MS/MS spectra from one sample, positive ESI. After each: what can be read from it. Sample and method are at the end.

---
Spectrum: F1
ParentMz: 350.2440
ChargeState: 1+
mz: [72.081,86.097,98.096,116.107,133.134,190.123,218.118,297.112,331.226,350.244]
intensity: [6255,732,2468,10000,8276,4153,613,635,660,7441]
assignment: ["C4H10N+","C5H12N+","C6H12N+","C6H14NO+","C6H17N2O+","C12H16NO+ loss of C7H16N2O2","C13H16NO2+ loss of C6H16N2O",null,null,"C19H32N3O3+ (precursor)"]
Call: Likely formula C19H31N3O3 ([M+H]+, ion C19H32N3O3+). Confidence 0.94. tR 2.2 min.

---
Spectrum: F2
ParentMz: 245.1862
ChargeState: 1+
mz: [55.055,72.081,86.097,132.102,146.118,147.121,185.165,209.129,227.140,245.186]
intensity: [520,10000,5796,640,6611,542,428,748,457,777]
assignment: ["C4H7+ loss of C8H18N2O3","C4H10N+ loss of C8H15NO3","C5H12N+ loss of C7H13NO3","C6H14NO2+ loss of C6H11NO","C7H16NO2+ loss of C5H9NO",null,"C10H21N2O+ loss of C2H4O2",null,null,"C12H25N2O3+ (precursor)"]
Call: Likely formula C12H24N2O3 ([M+H]+, ion C12H25N2O3+). Confidence 1.00. tR 2.2 min.

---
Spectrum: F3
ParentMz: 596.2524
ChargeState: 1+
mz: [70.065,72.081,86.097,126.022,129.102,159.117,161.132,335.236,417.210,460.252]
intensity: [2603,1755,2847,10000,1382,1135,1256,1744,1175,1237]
assignment: ["C4H8N+","C4H10N+","C5H12N+","C2H8NO3S+",null,"C12H15+","C12H17+","C24H31O+",null,"C22H38NO9+ loss of C4H8OS2"]
Call: Likely formula C26H45NO10S2 ([M+H]+, ion C26H46NO10S2+). Confidence 0.92. tR 2.3 min.

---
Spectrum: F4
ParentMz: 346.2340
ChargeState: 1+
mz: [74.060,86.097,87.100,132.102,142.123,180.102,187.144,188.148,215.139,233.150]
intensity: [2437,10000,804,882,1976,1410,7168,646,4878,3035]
assignment: ["C3H8NO+","C5H12N+",null,"C6H14NO2+","C8H16NO+","C10H14NO2+ loss of C6H18N2O3","C9H19N2O2+ loss of C7H13NO3",null,"C10H19N2O3+ loss of C6H13NO2","C10H21N2O4+ loss of C6H11NO"]
Call: Ion formula C16H32N3O5+; adduct and structure open. Confidence 1.00. tR 2.3 min.

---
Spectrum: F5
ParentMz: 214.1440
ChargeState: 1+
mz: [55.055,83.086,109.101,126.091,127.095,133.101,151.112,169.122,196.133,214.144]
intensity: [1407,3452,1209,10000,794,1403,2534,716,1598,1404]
assignment: ["C4H7+ loss of C7H13NO3","C6H11+ loss of C5H9NO3","C8H13+ loss of C3H7NO3","C7H12NO+ loss of C4H8O2",null,"C10H13+ loss of CH7NO3","C10H15O+ loss of CH5NO2","C10H17O2+ loss of CH3NO","C11H18NO2+ loss of H2O","C11H20NO3+ (precursor)"]
Call: Ion formula C11H20NO3+; adduct and structure open. Confidence 0.96. tR 2.3 min.

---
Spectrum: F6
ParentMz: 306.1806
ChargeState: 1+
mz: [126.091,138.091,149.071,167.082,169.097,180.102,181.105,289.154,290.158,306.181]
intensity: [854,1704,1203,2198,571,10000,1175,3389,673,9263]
assignment: ["C7H12NO+ loss of C9H12N2O2","C8H12NO+ loss of C8H12N2O2","C8H9N2O+ loss of C8H15NO2","C8H11N2O2+ loss of C8H13NO","C8H13N2O2+ loss of C8H11NO","C10H14NO2+ loss of C6H10N2O",null,"C16H21N2O3+ loss of NH3",null,"C16H24N3O3+ (precursor)"]
Call: Ion formula C16H24N3O3+; adduct and structure open. Confidence 0.98. tR 2.3 min.

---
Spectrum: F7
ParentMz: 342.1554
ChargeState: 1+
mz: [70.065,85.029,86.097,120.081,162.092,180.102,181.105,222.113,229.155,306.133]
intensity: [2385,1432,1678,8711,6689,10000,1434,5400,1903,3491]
assignment: ["C4H8N+","C4H5O2+","C5H12N+","C8H10N+","C10H12NO+ loss of C6H12O6","C10H14NO2+ loss of C6H10O5",null,"C12H16NO3+ loss of C4H8O4",null,"C16H20NO5+ loss of 2 H2O"]
Call: Formula C16H23NO7 ([M+H]+), rings plus double bonds: 6. No structure assigned. tR 2.4 min.

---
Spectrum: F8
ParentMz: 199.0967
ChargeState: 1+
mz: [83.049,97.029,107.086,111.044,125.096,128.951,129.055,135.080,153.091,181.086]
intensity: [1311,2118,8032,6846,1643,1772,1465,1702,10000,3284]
assignment: ["C5H7O+ loss of C5H8O3","C5H5O2+ loss of C5H10O2","C8H11+ loss of C2H4O4","C6H7O2+ loss of C4H8O2","C8H13O+ loss of C2H2O3",null,"C6H9O3+ loss of C4H6O","C9H11O+ loss of CH2O2 + H2O","C9H13O2+ loss of CH2O2","C10H13O3+ loss of H2O"]
Call: Ion formula C10H15O4+; adduct and structure open. Confidence 1.00. tR 2.4 min.

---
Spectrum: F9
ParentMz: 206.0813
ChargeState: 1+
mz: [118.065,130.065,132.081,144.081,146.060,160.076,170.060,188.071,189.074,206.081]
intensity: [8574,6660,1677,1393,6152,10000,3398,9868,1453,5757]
assignment: ["C8H8N+ (piece *c1c[nH]c2ccccc12)","C9H8N+ indolylmethyl (quinolinium)","C9H10N+ (piece *Cc1c[nH]c2ccccc12)","C10H10N+ loss of CH2O3","C9H8NO+ loss of C2H4O2","C10H10NO+ loss of CH2O2","C11H8NO+ loss of 2 H2O","C11H10NO2+ loss of H2O",null,"C11H12NO3+ (precursor)"]
Call: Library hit: Indolelactic acid; C11H11NO3; [M+H]+; O=C(O)C(O)Cc1c[nH]c2ccccc12. tR 2.4 min.

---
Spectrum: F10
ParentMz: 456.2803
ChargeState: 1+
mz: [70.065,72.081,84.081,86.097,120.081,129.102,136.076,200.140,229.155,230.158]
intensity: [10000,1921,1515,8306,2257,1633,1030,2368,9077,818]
assignment: ["C4H8N+","C4H10N+","C5H10N+","C5H12N+","C8H10N+","C6H13N2O+","C8H10NO+","C9H18N3O2+","C11H21N2O3+",null]
Call: Ion formula C21H38N5O6+; adduct and structure open. Likely class: Polypeptides. Confidence 0.99. tR 2.4 min.

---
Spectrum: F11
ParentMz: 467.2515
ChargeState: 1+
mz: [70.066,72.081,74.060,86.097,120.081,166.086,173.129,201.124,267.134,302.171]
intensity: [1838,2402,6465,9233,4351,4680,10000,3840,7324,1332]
assignment: ["C4H8N+","C4H10N+","C3H8NO+","C5H12N+","C8H10N+","C9H12NO2+","C8H17N2O2+","C9H17N2O3+","C13H19N2O4+","C13H24N3O5+ loss of C9H11NO2"]
Call: Likely formula C22H34N4O7 ([M+H]+, ion C22H35N4O7+). Likely class: Polypeptides. Confidence 0.92. tR 2.4 min.

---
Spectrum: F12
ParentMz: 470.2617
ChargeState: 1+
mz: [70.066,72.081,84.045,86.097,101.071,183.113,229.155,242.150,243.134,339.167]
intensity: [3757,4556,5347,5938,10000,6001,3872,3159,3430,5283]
assignment: ["C4H8N+","C4H10N+","C4H6NO+","C5H12N+","C4H9N2O+","C9H15N2O2+","C11H21N2O3+","C11H20N3O3+","C11H19N2O4+","C15H23N4O5+ loss of C6H13NO2"]
Call: Likely formula C21H35N5O7 ([M+H]+, ion C21H36N5O7+). Confidence 0.95. tR 2.5 min.

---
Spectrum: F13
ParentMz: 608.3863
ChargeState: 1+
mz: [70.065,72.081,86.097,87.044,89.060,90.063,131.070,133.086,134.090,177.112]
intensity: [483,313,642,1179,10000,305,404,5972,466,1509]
assignment: [null,null,null,"C4H7O2+","C4H9O2+",null,"C6H11O3+","C6H13O3+",null,"C8H17O4+"]
Call: Ion formula C26H58NO14+; adduct and structure open. Confidence 0.99. tR 2.5 min.

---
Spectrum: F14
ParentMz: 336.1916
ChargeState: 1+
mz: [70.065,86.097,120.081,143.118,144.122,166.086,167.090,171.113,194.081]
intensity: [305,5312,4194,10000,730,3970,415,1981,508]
assignment: [null,"C5H12N+","C8H10N+","C7H15N2O+ loss of C10H11NO3",null,"C9H12NO2+ loss of C8H14N2O2",null,"C8H15N2O2+ loss of C9H11NO2","C10H12NO3+ loss of C7H14N2O"]
Call: Likely formula C17H25N3O4 ([M+H]+, ion C17H26N3O4+). Confidence 0.97. tR 2.5 min.
Ranked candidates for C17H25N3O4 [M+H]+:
- Gly-Leu-Phe, CC(C)CC(NC(=O)CN)C(=O)NC(Cc1ccccc1)C(=O)O, p=0.20
- Leu-Gly-Phe, CC(C)CC(N)C(=O)NCC(=O)NC(Cc1ccccc1)C(=O)O, p=0.05
- Val-Ala-Phe, CC(NC(=O)C(N)C(C)C)C(=O)NC(Cc1ccccc1)C(=O)O, p=0.04
- not listed, p=0.71

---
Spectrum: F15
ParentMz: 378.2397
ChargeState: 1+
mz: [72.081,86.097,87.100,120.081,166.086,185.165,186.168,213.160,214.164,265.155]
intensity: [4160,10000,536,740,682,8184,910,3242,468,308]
assignment: ["C4H10N+","C5H12N+",null,"C8H10N+","C9H12NO2+","C10H21N2O+ loss of C10H11NO3",null,"C11H21N2O2+ loss of C9H11NO2",null,null]
Call: Likely formula C20H31N3O4 ([M+H]+, ion C20H32N3O4+). Confidence 0.99. tR 2.5 min.
Ranked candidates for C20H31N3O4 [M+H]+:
- Ile-Val-Phe, CCC(C)C(N)C(=O)NC(C(=O)NC(Cc1ccccc1)C(=O)O)C(C)C, p=0.44
- Leu-Val-Phe, CC(C)CC(N)C(=O)NC(C(=O)NC(Cc1ccccc1)C(=O)O)C(C)C, p=0.04
- Val-Ile-Phe, CCC(C)C(NC(=O)C(N)C(C)C)C(=O)NC(Cc1ccccc1)C(=O)O, p=0.03
- not listed, p=0.49

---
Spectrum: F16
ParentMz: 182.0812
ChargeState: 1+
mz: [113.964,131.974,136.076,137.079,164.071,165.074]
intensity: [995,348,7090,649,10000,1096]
assignment: [null,null,"C8H10NO+ loss of CH2O2",null,"C9H10NO2+ loss of H2O",null]
Call: Ion formula C9H12NO3+; adduct and structure open. Confidence 0.99. tR 2.6 min.

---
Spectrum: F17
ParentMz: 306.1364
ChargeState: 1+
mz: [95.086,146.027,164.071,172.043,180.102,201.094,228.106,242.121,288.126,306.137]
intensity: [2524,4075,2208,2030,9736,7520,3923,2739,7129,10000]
assignment: ["C7H11+","C5H8NO2S+ loss of C8H16O3","C9H10NO2+ loss of C4H14O3S","C7H10NO2S+ loss of C6H14O3","C10H14NO2+ loss of C3H10O3S","C10H17O2S+ loss of C3H7NO3","C11H18NO2S+ loss of C2H6O3","C12H20NO2S+ loss of CH2O2 + H2O","C13H22NO4S+ loss of H2O","C13H24NO5S+ (precursor)"]
Call: Likely formula C13H23NO5S ([M+H]+, ion C13H24NO5S+). Confidence 0.93. tR 2.6 min.

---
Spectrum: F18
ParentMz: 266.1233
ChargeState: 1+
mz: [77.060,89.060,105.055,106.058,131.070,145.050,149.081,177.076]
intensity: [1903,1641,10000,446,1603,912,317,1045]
assignment: ["C3H9O2+ loss of C7H11NO5","C4H9O2+ loss of C6H11NO5","C4H9O3+ loss of C6H11NO4",null,"C6H11O3+ loss of C4H9NO4","C6H9O4+ loss of C4H11NO3",null,"C7H13O5+ loss of C3H7NO2"]
Call: Likely formula C10H16O7 ([M+NH4]+, ion C10H20NO7+). Confidence 0.92. tR 2.7 min.

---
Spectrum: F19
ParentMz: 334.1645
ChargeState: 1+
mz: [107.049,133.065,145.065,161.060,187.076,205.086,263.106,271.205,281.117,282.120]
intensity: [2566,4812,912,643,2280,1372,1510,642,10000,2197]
assignment: ["C7H7O+","C9H9O+","C10H9O+ loss of C8H15NO4","C10H9O2+ loss of C8H15NO3","C12H11O2+ loss of C6H13NO3","C12H13O3+ loss of C6H11NO2","C18H15O2+ loss of H9NO3",null,"C18H17O3+ loss of 2 H2O + NH3",null]
Call: Likely formula C18H20O5 ([M+NH4]+, ion C18H24NO5+). Confidence 0.97. tR 2.7 min.

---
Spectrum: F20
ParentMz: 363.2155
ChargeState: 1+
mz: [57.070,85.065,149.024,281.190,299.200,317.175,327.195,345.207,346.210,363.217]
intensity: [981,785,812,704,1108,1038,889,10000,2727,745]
assignment: ["C4H9+","C5H9O+","C8H5O3+","C20H25O+ loss of CH6O4","C20H27O2+ loss of CH2O2 + H2O","C19H25O4+ loss of C2H6O","C21H27O3+ loss of 2 H2O","C21H29O4+ loss of H2O",null,"C21H31O5+ (precursor)"]
Call: Likely formula C21H30O5 ([M+H]+, ion C21H31O5+). Confidence 0.92. tR 2.8 min.
Ranked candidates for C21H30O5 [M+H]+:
- Poststerone, CC(=O)C1CCC2(O)C3=CC(=O)C4CC(O)C(O)CC4(C)C3CCC12C, p=0.45
- not listed, p=0.55

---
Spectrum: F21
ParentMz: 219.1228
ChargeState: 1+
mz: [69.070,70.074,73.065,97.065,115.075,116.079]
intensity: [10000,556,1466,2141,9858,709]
assignment: ["C5H9+ loss of C5H10O5",null,"C4H9O+ loss of C6H10O4","C6H9O+ loss of C4H10O4","C6H11O2+ loss of C4H8O3",null]
Call: Likely formula C10H18O5 ([M+H]+, ion C10H19O5+). Confidence 0.94. tR 2.8 min.
Ranked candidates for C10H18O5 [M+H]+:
- CC(O)CC(=O)OCCCCCC(=O)O (in silico), p=0.15
- not listed, p=0.85

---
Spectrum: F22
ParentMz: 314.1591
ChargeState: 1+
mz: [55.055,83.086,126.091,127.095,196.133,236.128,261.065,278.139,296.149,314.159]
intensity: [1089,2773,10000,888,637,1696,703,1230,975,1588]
assignment: ["C4H7+","C6H11+","C7H12NO+ loss of C8H12O5",null,"C11H18NO2+ loss of C4H6O4","C13H18NO3+ loss of C2H6O3",null,"C15H20NO4+ loss of 2 H2O","C15H22NO5+ loss of H2O","C15H24NO6+ (precursor)"]
Call: Ion formula C15H24NO6+; adduct and structure open. Confidence 0.97. tR 2.8 min.

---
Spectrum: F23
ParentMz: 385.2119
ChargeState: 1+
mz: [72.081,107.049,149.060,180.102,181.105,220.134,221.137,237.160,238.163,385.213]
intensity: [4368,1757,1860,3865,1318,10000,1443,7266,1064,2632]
assignment: ["C4H10N+","C7H7O+","C9H9O2+","C10H14NO2+",null,"C13H18NO2+ loss of C9H11NO2",null,"C13H21N2O2+ loss of C9H8O2",null,"C22H29N2O4+ (precursor)"]
Call: Ion formula C22H29N2O4+; adduct and structure open. Confidence 0.98. tR 2.8 min.

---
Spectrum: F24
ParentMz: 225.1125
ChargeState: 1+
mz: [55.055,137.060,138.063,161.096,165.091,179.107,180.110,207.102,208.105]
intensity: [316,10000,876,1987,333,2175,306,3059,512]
assignment: [null,"C8H9O2+ loss of C4H8O2",null,"C11H13O+ loss of CH2O2 + H2O",null,"C11H15O2+ loss of CH2O2",null,"C12H15O3+ loss of H2O",null]
Call: Likely formula C12H16O4 ([M+H]+, ion C12H17O4+). Confidence 0.98. tR 2.8 min.

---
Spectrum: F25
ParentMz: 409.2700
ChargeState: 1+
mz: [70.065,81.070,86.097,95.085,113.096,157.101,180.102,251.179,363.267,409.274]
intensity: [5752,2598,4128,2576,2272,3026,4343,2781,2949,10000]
assignment: ["C4H8N+","C6H9+","C5H12N+","C7H11+","C7H13O+","C12H13+","C10H14NO2+","C19H23+ loss of C3H14N2O5",null,"C22H37N2O5+ (precursor)"]
Call: The ion is best explained as C22H37N2O5+. tR 2.9 min.

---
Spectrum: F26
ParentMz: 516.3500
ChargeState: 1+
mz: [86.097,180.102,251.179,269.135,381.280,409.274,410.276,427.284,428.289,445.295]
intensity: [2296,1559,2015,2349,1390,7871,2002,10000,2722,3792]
assignment: [null,"C10H14NO2+","C19H23+",null,"C26H37O2+ loss of CH13NO6",null,null,"C27H39O4+ loss of H11NO4",null,"C27H41O5+ loss of H9NO3"]
Call: Ion formula C27H50NO8+; adduct and structure open. Confidence 0.91. tR 2.9 min.

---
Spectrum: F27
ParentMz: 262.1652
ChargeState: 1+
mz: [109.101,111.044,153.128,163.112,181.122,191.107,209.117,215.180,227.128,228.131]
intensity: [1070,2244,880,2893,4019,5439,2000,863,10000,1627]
assignment: ["C8H13+ loss of C4H11NO5","C6H7O2+ loss of C6H17NO3","C10H17O+ loss of C2H7NO4","C11H15O+ loss of CH9NO4","C11H17O2+ loss of CH7NO3","C12H15O2+ loss of H9NO3","C12H17O3+ loss of 2 H2O + NH3",null,"C12H19O4+ loss of H2O + NH3",null]
Call: Likely formula C12H20O5 ([M+NH4]+, ion C12H24NO5+). Confidence 0.98. tR 3.0 min.
Ranked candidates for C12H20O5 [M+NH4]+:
- 4-Oxododecanedioic acid, O=C(O)CCCCCCCC(=O)CCC(=O)O, p=0.30
- 6-Oxododecanedioic acid, O=C(O)CCCCCC(=O)CCCCC(=O)O, p=0.04
- not listed, p=0.66

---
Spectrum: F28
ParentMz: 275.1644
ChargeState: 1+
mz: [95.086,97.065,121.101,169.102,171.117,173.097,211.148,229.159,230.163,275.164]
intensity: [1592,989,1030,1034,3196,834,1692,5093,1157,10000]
assignment: ["C7H11+ loss of C10H12O3","C6H9O+ loss of C11H14O2","C9H13+ loss of C8H10O3","C13H13+ loss of C4H10O3","C13H15+ loss of C4H8O3","C12H13O+ loss of C5H10O2","C16H19+ loss of CH2O2 + H2O","C16H21O+ loss of CH2O2",null,"C17H23O3+ (precursor)"]
Call: Ion formula C17H23O3+; adduct and structure open. Confidence 1.00. tR 3.0 min.

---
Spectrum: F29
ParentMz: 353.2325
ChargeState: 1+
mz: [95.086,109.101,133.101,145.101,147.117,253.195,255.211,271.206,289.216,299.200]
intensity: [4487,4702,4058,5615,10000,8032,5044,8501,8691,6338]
assignment: ["C7H11+","C8H13+","C10H13+","C11H13+","C11H15+","C19H25+ loss of CH8O5","C19H27+ loss of CH6O5","C19H27O+ loss of CH6O4","C19H29O2+ loss of CH2O2 + H2O","C20H27O2+ loss of 3 H2O"]
Call: Ion formula C20H33O5+; adduct and structure open. Confidence 0.97. tR 3.1 min.

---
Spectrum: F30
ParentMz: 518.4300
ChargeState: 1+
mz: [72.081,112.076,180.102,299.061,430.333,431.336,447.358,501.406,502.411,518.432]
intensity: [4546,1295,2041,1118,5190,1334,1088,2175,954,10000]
assignment: ["C4H10N+","C6H10NO+","C10H14NO2+",null,"C27H44NO3+ loss of C4H12N2",null,"C27H47N2O3+ loss of C4H9N","C31H53N2O3+ loss of NH3",null,"C31H56N3O3+ (precursor)"]
Call: Likely formula C31H55N3O3 ([M+H]+, ion C31H56N3O3+). Confidence 0.91. tR 3.1 min.

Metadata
Organism or sample type: Rattus norvegicus
Instrument: Q Exactive
Study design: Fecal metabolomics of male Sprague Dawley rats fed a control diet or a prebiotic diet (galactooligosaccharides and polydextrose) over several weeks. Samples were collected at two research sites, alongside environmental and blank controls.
Sample metadata: material: feces
Study: ONR RatStudy
MassIVE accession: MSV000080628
